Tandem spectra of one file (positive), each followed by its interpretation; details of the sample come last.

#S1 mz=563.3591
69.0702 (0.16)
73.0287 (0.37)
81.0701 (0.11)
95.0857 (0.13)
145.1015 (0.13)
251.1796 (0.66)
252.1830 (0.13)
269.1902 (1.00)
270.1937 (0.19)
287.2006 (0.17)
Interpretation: Likely formula C32H50O8 ([M+H]+, ion C32H51O8+). (p = 0.98). RT 293 s.
Structure candidates for C32H50O8 [M+H]+, most likely first: CC1CCC2(OC1)OC1CC3C4CC=C5CC(O)CC(OC6OCC(O)C(O)C6O)C5(C)C4CCC3(C)C1C2C (in silico) 0.07; CC1CCC2(OC1)OC1CC3C4CC=C5CC(OC6OCC(O)C(O)C6O)CC(O)C5(C)C4CCC3(C)C1C2C (in silico) 0.03; not listed 0.90

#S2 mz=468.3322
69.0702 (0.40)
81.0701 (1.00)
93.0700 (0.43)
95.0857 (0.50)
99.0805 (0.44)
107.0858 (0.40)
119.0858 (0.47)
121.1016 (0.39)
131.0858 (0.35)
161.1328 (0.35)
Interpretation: Ion formula C26H46NO6+; adduct and structure open. (p = 0.98). RT 294 s.

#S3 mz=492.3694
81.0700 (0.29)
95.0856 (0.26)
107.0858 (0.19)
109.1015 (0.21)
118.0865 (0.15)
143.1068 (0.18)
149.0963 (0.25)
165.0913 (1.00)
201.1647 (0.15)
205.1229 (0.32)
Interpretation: Ion formula C29H50NO5+; adduct and structure open. (p = 1.00). RT 296 s.

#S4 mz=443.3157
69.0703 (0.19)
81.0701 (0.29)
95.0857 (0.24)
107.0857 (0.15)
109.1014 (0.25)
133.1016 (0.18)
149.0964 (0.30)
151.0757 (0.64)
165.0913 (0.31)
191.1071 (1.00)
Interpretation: Ion formula C28H43O4+; adduct and structure open. (p = 1.00). RT 296 s.

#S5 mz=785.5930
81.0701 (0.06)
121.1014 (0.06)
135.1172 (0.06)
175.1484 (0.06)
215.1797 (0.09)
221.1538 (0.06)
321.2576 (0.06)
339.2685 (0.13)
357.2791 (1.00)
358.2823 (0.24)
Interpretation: Ion formula C48H81O8+; adduct and structure open. Likely class: Steroids and steroid derivatives. (p = 1.00). RT 298 s.
Structure candidates for C24H40O4 [2M+H]+, most likely first: Deoxycholic acid, CC(CCC(=O)O)C1CCC2C3CCC4CC(O)CCC4(C)C3CC(O)C12C 0.30; ChenoDeoxyCholic acid, CC(CCC(=O)O)C1CCC2C3C(O)CC4CC(O)CCC4(C)C3CCC12C 0.13; Hyodeoxycholic acid, CC(CCC(=O)O)C1CCC2C3CC(O)C4CC(O)CCC4(C)C3CCC12C 0.05; CC(CCC(=O)O)C1CCC2C3CCC4CC(O)CCC4(C)C3C(O)CC12C 0.04; 1beta,3alpha-Dihydroxy-5beta-cholan-24-oic Acid, CC(CCC(=O)O)C1CCC2C3CCC4CC(O)CC(O)C4(C)C3CCC12C 0.03; not listed 0.45

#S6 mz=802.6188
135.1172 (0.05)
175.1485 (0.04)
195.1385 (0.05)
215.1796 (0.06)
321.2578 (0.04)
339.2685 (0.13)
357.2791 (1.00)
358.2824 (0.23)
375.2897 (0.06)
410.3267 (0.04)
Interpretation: Ion formula C48H84NO8+; adduct and structure open. Another ion of the same compound would help confirm this. (p = 0.95). RT 298 s.

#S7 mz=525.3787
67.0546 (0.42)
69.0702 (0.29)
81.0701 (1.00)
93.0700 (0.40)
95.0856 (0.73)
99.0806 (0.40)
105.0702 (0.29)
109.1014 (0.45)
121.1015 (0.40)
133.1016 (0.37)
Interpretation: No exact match. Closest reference: 2alpha,3beta,12alpha,21,24(R),25-Hexahydroxylanost-8-ene, CC(C)(O)C(O)CCC(CO)C1CCC2(C)C3=C(CC(O)C12C)C1(C)CC(O)C(O)C(C)(C)C1CC3 ([M+H]+ 509.3837), shifted by +15.9949 (+O). Formula C30H52O7, [M+H]+. The formula is firmer than the structure. RT 302 s.

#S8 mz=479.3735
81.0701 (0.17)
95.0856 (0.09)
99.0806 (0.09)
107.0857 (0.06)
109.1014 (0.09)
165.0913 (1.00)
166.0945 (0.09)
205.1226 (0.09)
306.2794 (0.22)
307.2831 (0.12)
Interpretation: Likely formula C29H50O5 ([M+H]+, ion C29H51O5+). (p = 0.94). RT 303 s.
Structure candidates for C29H50O5 [M+H]+, most likely first: Cc1c(C)c2c(c(C)c1O)CCC(C)(CCCC(C)CCCC(C)(O)CCC(O)C(C)(C)O)O2 0.18; CCC(O)C(O)CCC(C)(O)CCCC(C)CCCC1(C)CCc2c(C)c(O)c(C)c(C)c2O1 0.04; Cc1c(C)c2c(c(C)c1O)CCC(C)(CCCC(CO)CCCC(CO)CCCC(C)CO)O2 0.04; not listed 0.74

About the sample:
Organism: Homo sapiens
Acquired on: Q Exactive
Study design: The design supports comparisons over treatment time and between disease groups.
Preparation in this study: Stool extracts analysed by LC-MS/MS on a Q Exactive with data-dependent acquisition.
This injection: clinical group: ulcerative colitis; material: feces; time: week 2
Dataset: Untargeted Metabolomics Samples UCSD
Keywords: untargeted metabolomics, LCMS
